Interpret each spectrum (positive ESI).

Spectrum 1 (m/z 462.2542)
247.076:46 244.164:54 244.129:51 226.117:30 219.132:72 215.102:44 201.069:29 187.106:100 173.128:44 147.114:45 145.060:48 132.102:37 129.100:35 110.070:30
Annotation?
C19H36N5O8+; most likely C19H35N5O8 as [M+H]+. No structure assigned. Estimated probability 0.92. Retention 2.5 min.

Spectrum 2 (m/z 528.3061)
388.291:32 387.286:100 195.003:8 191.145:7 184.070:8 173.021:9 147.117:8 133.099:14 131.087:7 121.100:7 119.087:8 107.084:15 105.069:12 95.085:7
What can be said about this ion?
Composition C27H47NO7P+; not identified further. Class: Glycerophospholipids. Estimated probability 0.97. Retention 5.8 min.

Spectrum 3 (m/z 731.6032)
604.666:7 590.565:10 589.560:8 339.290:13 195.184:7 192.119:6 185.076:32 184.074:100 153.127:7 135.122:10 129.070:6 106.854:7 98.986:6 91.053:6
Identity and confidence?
Composition C41H84N2O6P+; not identified further. Class: Sphingolipids. Estimated probability 0.98. Retention 11.8 min.

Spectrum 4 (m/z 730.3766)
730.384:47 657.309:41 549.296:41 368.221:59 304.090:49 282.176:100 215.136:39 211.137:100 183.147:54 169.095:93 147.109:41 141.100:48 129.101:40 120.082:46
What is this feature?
Ion C39H47F3N9O2+; neutral C39H46F3N9O2, RDBE 20; structure open. Retention 2.8 min.

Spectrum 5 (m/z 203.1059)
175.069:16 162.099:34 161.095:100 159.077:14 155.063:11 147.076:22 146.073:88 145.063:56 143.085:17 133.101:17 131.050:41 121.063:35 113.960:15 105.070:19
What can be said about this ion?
Composition C13H15O2+; not identified further. Estimated probability 0.97. Retention 6.5 min.

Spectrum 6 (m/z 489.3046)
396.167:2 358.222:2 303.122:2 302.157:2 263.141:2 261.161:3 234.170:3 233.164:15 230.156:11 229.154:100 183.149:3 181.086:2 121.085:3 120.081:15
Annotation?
Composition C26H41N4O5+; not identified further. Estimated probability 0.96. Retention 2.9 min.

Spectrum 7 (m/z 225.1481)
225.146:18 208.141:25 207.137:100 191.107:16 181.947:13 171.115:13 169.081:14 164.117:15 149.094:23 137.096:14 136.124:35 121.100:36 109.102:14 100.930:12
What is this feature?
Composition C13H21O3+; not identified further. Estimated probability 0.94. Retention 5.4 min.

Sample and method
Sample origin: Homo sapiens
Acquired on: maXis
Preparation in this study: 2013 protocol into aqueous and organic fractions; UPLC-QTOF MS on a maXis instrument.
Sample: method: organic extract, maXis; material: gastrointestinal mucosal biopsy or stool
Project: Human dataset
